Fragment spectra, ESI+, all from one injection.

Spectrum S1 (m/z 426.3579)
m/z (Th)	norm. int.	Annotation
426.3579	0.327	precursor
86.0317	0.048
85.0285	1.000	C4H5O2+
60.0812	0.128	C3H10N+
Identity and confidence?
Ion formula C25H48NO4+; adduct and structure open. Likely class: Fatty Acyls. Estimated probability 1.00. Retention time: 5.3 min.

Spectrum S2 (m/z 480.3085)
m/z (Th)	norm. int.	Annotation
340.2928	0.292
339.2894	1.000	C21H39O3+
308.2941	0.092	C20H38NO+
265.2522	0.043	C18H33O+
184.0735	0.162	C5H15NO4P+
155.0105	0.089	C3H8O5P+
135.1170	0.044	C10H15+
125.0000	0.083	C2H6O4P+
121.1013	0.055	C9H13+
109.1013	0.052	C8H13+
104.1070	0.938	C5H14NO+
97.1013	0.064	C7H13+
95.0856	0.098	C7H11+
86.0965	0.149	C5H12N+
83.0857	0.091	C6H11+
81.0700	0.080	C6H9+
69.0702	0.090	C5H9+
67.0546	0.043	C5H7+
62.0605	0.316	C2H8NO+
Annotation?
Ion formula C23H47NO7P+; adduct and structure open. Likely class: Glycerophospholipids. Estimated probability 1.00. Retention time: 5.2 min.

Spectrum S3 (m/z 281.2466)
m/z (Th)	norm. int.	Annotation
281.2473	0.151	precursor
263.2365	0.315	C18H31O+
245.2264	0.428	C18H29+
242.2844	0.241
175.1485	0.166
163.1484	0.176	C12H19+
161.1326	0.228
149.1327	0.259	C11H17+
147.1171	0.260	C11H15+
135.1171	0.290	C10H15+
133.1014	0.327	C10H13+
123.1170	0.233	C9H15+
121.1014	0.329	C9H13+
119.0858	0.251	C9H11+
111.1171	0.402	C8H15+
109.1013	0.461	C8H13+
107.0856	0.233	C8H11+
105.0701	0.162	C8H9+
97.1013	0.924	C7H13+
95.0856	0.588	C7H11+
93.0700	0.221	C7H9+
83.0857	0.910	C6H11+
81.0701	0.615	C6H9+
71.0858	0.309	C5H11+
69.0702	1.000	C5H9+
67.0546	0.261	C5H7+
57.0704	0.387	C4H9+
55.0548	0.383	C4H7+
What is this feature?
Ion formula C18H33O2+; adduct and structure open. Likely class: Fatty Acyls. Estimated probability 1.00. Retention time: 5.3 min.

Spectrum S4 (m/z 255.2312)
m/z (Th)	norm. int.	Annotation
237.2212	0.292	C16H29O+
220.2139	0.163
219.2108	0.644	C16H27+
177.1639	0.187	C13H21+
163.1481	0.391
153.1277	0.237	C10H17O+
149.1326	0.562
139.1120	0.332	C9H15O+
135.1171	0.695	C10H15+
125.0963	0.347	C8H13O+
123.1170	0.259	C9H15+
121.1014	0.638	C9H13+
111.1171	0.245	C8H15+
111.0806	0.243	C7H11O+
109.1013	0.398	C8H13+
107.0868	0.458
97.1012	0.778	C7H13+
97.0649	0.393	C6H9O+
95.0855	0.741	C7H11+
93.0700	0.464	C7H9+
85.1012	0.441	C6H13+
83.0857	1.000	C6H11+
81.0701	0.737	C6H9+
71.0858	0.733	C5H11+
69.0702	1.000	C5H9+
67.0546	0.291	C5H7+
57.0704	0.978	C4H9+
55.0547	0.355	C4H7+
What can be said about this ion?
Ion formula C16H31O2+; adduct and structure open. Likely class: Fatty Acyls. Estimated probability 1.00. Retention time: 5.2 min.

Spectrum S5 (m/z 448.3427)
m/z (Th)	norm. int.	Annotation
448.3426	0.662	precursor
157.0496	0.041	C7H9O4+
144.1021	0.068	C7H14NO2+
135.1170	0.041	C10H15+
133.1014	0.054	C10H13+
121.1014	0.089	C9H13+
119.0857	0.053	C9H11+
109.1012	0.061	C8H13+
107.0856	0.074	C8H11+
95.0855	0.163	C7H11+
93.0699	0.116	C7H9+
86.0318	0.044
85.0285	1.000	C4H5O2+
83.0856	0.041	C6H11+
81.0700	0.173	C6H9+
79.0544	0.075	C6H7+
69.0702	0.073	C5H9+
67.0546	0.125	C5H7+
60.0812	0.269	C3H10N+
What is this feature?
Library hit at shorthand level: CAR 20:4 | C27H45NO4 | [M+H]+. Double-bond position and branching are not determined. Belongs to acylcarnitine. Retention time: 5.2 min.

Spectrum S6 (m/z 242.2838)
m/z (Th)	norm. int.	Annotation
242.2842	1.000	precursor
159.1171	0.023
145.1014	0.023
131.0857	0.025
118.9676	0.041
116.9721	0.063
105.0701	0.050
95.0856	0.021
91.0551	0.022
85.1013	0.209	C6H13+
81.0701	0.031
79.0545	0.018
72.0891	0.025
71.0859	0.348	C5H11+
67.0546	0.026
58.0738	0.021
57.0704	0.442	C4H9+
Identity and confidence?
Ion formula C16H36N+; adduct and structure open. Likely class: Organonitrogen compounds. Estimated probability 1.00. Retention time: 5.3 min.

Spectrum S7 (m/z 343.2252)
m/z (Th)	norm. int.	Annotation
343.2239	0.376	precursor
325.2137	0.166
264.2684	0.082
184.0736	0.222
171.1171	0.075	C13H15+
169.1013	0.117	C13H13+
164.0789	0.136
163.0754	1.000	C10H11O2+
155.0857	0.074	C12H11+
145.1015	0.106	C11H13+
143.0857	0.100	C11H11+
141.0702	0.079	C11H9+
131.0858	0.176	C10H11+
129.0702	0.109	C10H9+
119.0858	0.126	C9H11+
117.0700	0.149	C9H9+
109.1013	0.073	C8H13+
109.0650	0.161	C7H9O+
107.0857	0.081	C8H11+
105.0700	0.137	C8H9+
105.0336	0.692	C7H5O+
95.0855	0.184	C7H11+
93.0700	0.161	C7H9+
91.0543	0.191	C7H7+
81.0701	0.208	C6H9+
79.0545	0.138	C6H7+
69.0702	0.102	C5H9+
67.0546	0.178	C5H7+
Which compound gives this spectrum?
Ion formula C22H31O3+; adduct and structure open. Estimated probability 0.99. Retention time: 5.3 min.

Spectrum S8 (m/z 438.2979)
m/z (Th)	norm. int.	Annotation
438.2983	0.265	precursor
421.2912	0.059
420.2875	0.205	C21H43NO5P+
364.2609	0.058	C18H39NO4P+
285.2975	0.112
284.2943	0.458	C18H38NO+
267.2872	0.240
266.2839	1.000	C18H36N+
155.0105	0.092	C3H8O5P+
84.0809	0.111	C5H10N+
What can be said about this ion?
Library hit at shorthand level: LPE O-16:1 | C21H44NO6P | [M+H]+. The chain is known only by its carbons and double bonds. Class: ether lysophosphatidylethanolamine. Retention time: 5.3 min.

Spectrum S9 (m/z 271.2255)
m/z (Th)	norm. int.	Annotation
271.2272	0.317	precursor
217.1956	0.208	C16H25+
181.0891	0.236
180.0813	0.256
147.1190	0.166
147.0656	0.667
135.1171	0.255	C10H15+
133.1015	0.209	C10H13+
129.0548	0.639	C6H9O3+
123.1171	0.277	C9H15+
121.1016	0.299	C9H13+
113.0963	0.236	C7H13O+
111.1171	0.222	C8H15+
111.0442	0.555	C6H7O2+
109.1014	0.503	C8H13+
101.0597	0.640	C5H9O2+
99.0804	0.300	C6H11O+
97.1013	0.513	C7H13+
95.0856	0.659	C7H11+
85.1013	0.564	C6H13+
85.0656	0.163	C5H9O+
83.0857	0.500	C6H11+
81.0701	0.468	C6H9+
71.0859	1.000	C5H11+
69.0702	0.570	C5H9+
67.0547	0.216	C5H7+
57.0704	0.634	C4H9+
55.0548	0.235	C4H7+
Identity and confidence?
Ion formula C16H31O3+; adduct and structure open. Estimated probability 0.98. Retention time: 5.3 min.

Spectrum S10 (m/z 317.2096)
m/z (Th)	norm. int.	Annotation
317.2134	1.000	precursor
301.2180	0.154
299.2018	0.162
212.2377	0.203
165.0913	0.170
163.1116	0.292	C11H15O+
161.0963	0.277
147.0807	0.308	C10H11O+
145.1013	0.210	C11H13+
143.0855	0.203	C11H11+
137.0966	0.250
133.1016	0.218	C10H13+
119.0858	0.403	C9H11+
117.0701	0.260	C9H9+
109.1014	0.698	C8H13+
107.0856	0.154	C8H11+
107.0493	0.311	C7H7O+
105.0700	0.327	C8H9+
95.0856	0.663	C7H11+
93.0699	0.315	C7H9+
91.0544	0.328	C7H7+
83.0857	0.209
81.0700	0.458	C6H9+
79.0544	0.249	C6H7+
71.0859	0.194
69.0702	0.302	C5H9+
67.0546	0.841	C5H7+
57.0705	0.210
What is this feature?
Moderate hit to 7-ethenyl-1,4a,7-trimethyl-6-oxo-2,3,4,8,8a,9,10,10a-octahydrophenanthrene-1-carboxylic acid, C1CC(C)(C(=O)O)C2CCC3CC(C)(C=C)C(=O)C=C3C2(C)C1; C20H28O3 as [M+H]+. The formula is firmer than the structure. Belongs to Prenol lipids. Retention time: 5.3 min.

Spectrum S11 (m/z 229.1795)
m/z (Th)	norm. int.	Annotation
174.1209	0.069
173.1175	0.513	C9H17O3+
155.1068	0.178	C9H15O2+
137.0966	0.067
119.0857	0.096	C9H11+
111.0817	0.041
110.1046	0.102
109.1014	1.000	C8H13+
95.0855	0.057	C7H11+
81.0701	0.054	C6H9+
67.0546	0.398	C5H7+
57.0703	0.047	C4H9+
Annotation?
Ion C13H25O3+, likely [M+H]+ of C13H24O3; structure open. Estimated probability 0.96. Retention time: 5.2 min.
Possible structures for C13H24O3 [M+H]+ (probability): butyl 8-oxononanoate, CCCCOC(=O)CCCCCCC(C)=O 0.11 | 5-(butoxymethyl)-3-butyloxolan-2-one, CCCCOCC1CC(CCCC)C(=O)O1 0.03 | not listed 0.86

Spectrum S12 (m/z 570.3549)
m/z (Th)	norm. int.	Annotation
570.3555	0.063	precursor
387.2895	0.057	C25H39O3+
185.0772	0.058
184.0736	1.000	C5H15NO4P+
131.0857	0.042	C10H11+
125.0000	0.074	C2H6O4P+
106.0499	0.112	C3H8NO3+
105.1104	0.049
104.1070	0.838	C5H14NO+
98.9842	0.072	H4O4P+
93.0699	0.051	C7H9+
91.0542	0.045	C7H7+
88.0393	0.184	C3H6NO2+
86.0965	0.208	C5H12N+
81.0700	0.043	C6H9+
79.0544	0.045	C6H7+
67.0546	0.045	C5H7+
60.0812	0.047	C3H10N+
What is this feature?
Fragments are those of a lysophosphatidylcholine. Mass fits LPC 22:5, C30H52NO7P, as [M+H]+. Double-bond position and branching are not determined. Retention time: 5.2 min.

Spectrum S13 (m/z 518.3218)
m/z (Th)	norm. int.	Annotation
518.3224	0.075	precursor
460.2518	0.075
459.2486	0.251	C21H41NaO7P+
313.2728	0.064	C19H37O3+
184.0735	0.239
146.9819	0.155	C2H5NaO4P+
105.1103	0.048
104.1070	1.000	C5H14NO+
86.0965	0.179	C5H12N+
What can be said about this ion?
LPC 16:0, C24H50NO7P, [M+Na]+ (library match). Branching and the place of the chain on the backbone are not determined. Compound class: lysophosphatidylcholine. Retention time: 5.2 min.

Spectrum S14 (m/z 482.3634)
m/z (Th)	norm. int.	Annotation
482.3610	0.123	precursor
311.2573	0.195
184.0736	0.146	C5H15NO4P+
125.0000	0.066	C2H6O4P+
105.1104	0.066
104.1070	1.000	C5H14NO+
86.0965	0.109	C5H12N+
Identity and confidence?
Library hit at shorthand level: LPC O-16:0 | C24H52NO6P | [M+H]+. Class: ether lysophosphatidylcholine. Retention time: 5.3 min.

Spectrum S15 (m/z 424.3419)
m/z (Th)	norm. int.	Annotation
424.3423	0.413	precursor
86.0318	0.044
85.0285	1.000	C4H5O2+
83.0856	0.053	C6H11+
69.0702	0.075	C5H9+
60.0812	0.157	C3H10N+
Annotation?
Ion formula C25H46NO4+; adduct and structure open. Likely class: Fatty Acyls. Estimated probability 1.00. Retention time: 5.2 min.

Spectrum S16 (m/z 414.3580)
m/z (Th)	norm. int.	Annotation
414.3581	0.408	precursor
355.2845	0.042	C21H39O4+
119.0858	0.075	C9H11+
86.0318	0.049
85.0285	1.000	C4H5O2+
60.0812	0.116	C3H10N+
Annotation?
[M+H]+ of CAR 17:0, C24H47NO4 (rule-based lipid annotation). Branching and the place of the chain on the backbone are not determined. Retention time: 5.3 min.

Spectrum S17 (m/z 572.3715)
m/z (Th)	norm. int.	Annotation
572.3712	0.075	precursor
389.3053	0.096	C25H41O3+
385.2737	0.050	C18H42O6P+
314.2774	0.046
313.2733	0.229	C19H37O3+
185.0772	0.052
184.0737	1.000	C5H15NO4P+
155.0105	0.095	C3H8O5P+
125.0000	0.067	C2H6O4P+
106.0499	0.042	C3H8NO3+
105.1104	0.053
104.1071	0.835	C5H14NO+
98.9843	0.075	H4O4P+
95.0855	0.065	C7H11+
93.0699	0.050	C7H9+
88.0394	0.080	C3H6NO2+
86.0965	0.178	C5H12N+
81.0701	0.059	C6H9+
67.0546	0.055	C5H7+
60.0813	0.055	C3H10N+
57.0704	0.041	C4H9+
Annotation?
[M+H]+ of LPC 22:4, C30H54NO7P (rule-based lipid annotation). Double-bond position and branching are not determined. Retention time: 5.3 min.

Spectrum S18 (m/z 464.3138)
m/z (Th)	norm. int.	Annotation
464.3141	0.361	precursor
447.3046	0.091
446.3036	0.299	C23H45NO5P+
390.2768	0.078	C20H41NO4P+
311.3129	0.179
311.2589	0.060	C19H35O3+
310.3098	0.671	C20H40NO+
293.3027	0.302
292.2993	1.000	C20H38N+
173.0213	0.051	C3H10O6P+
155.0105	0.123	C3H8O5P+
142.0268	0.046	C2H9NO4P+
109.1012	0.070	C8H13+
98.9842	0.084	H4O4P+
97.1013	0.054	C7H13+
95.0855	0.096	C7H11+
84.0809	0.092	C5H10N+
83.0858	0.060	C6H11+
81.0700	0.102	C6H9+
70.0654	0.049	C4H8N+
69.0702	0.062	C5H9+
67.0546	0.053	C5H7+
What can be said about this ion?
Ion C23H47NO6P+, likely [M+H]+ of C23H46NO6P; structure open. Likely class: Glycerophospholipids. Estimated probability 0.97. Retention time: 5.3 min.
Possible structures for C23H46NO6P [M+H]+ (probability): CCCCCC=CCC=CCCCCCCCCNCCOP(=O)(O)OCC(O)CO (in silico) 0.13 | not listed 0.87

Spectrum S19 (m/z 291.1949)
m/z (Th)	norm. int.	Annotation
291.1949	0.432	precursor
250.1881	0.219
249.1848	1.000	C16H25O2+
Identity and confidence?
Ion formula C18H27O3+; adduct and structure open. Estimated probability 0.98. Retention time: 5.2 min.

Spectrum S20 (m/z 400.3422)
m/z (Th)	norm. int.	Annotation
400.3423	0.390	precursor
341.2687	0.050	C20H37O4+
86.0317	0.053
85.0285	1.000	C4H5O2+
60.0812	0.113	C3H10N+
Identity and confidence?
Ion formula C23H46NO4+; adduct and structure open. Likely class: Fatty Acyls. Estimated probability 1.00. Retention time: 5.2 min.

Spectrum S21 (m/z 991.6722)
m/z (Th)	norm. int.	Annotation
497.3434	0.102
496.3401	0.357
478.3296	0.063
185.0770	0.056
184.0735	1.000	C5H15NO4P+
124.9999	0.043	C2H6O4P+
105.1103	0.048
104.1070	0.993	C5H14NO+
86.0965	0.146	C5H12N+
60.0812	0.044	C3H10N+
Best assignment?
Ion formula C48H101N2O14P2+; adduct and structure open. Likely class: Glycerophospholipids. Estimated probability 0.98. Retention time: 5.2 min.

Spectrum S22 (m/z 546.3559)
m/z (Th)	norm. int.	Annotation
546.3560	0.074	precursor
185.0770	0.060
184.0735	1.000	C5H15NO4P+
125.0000	0.073	C2H6O4P+
105.1103	0.049
104.1070	0.834	C5H14NO+
86.0965	0.196	C5H12N+
60.0812	0.050	C3H10N+
What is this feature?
LPC 20:3, C28H52NO7P, [M+H]+; lysophosphatidylcholine by its class-specific fragments. Retention time: 5.2 min.

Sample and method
Sample origin: Mus musculus
Instrument: Q-Exactive
Preparation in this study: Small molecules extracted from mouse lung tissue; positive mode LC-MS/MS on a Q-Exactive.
Time: 8 weeks
Material: lung tissue
Medium: high-fat diet
Latitude and longitude as deposited: 32.84 N, 117.26 W
Method: positive mode LC-MS/MS, Q-Exactive
Genotype: LDLR knockout
Setting: On counter
Treatment: air control
Title: Mouse Lung Tissue Extract
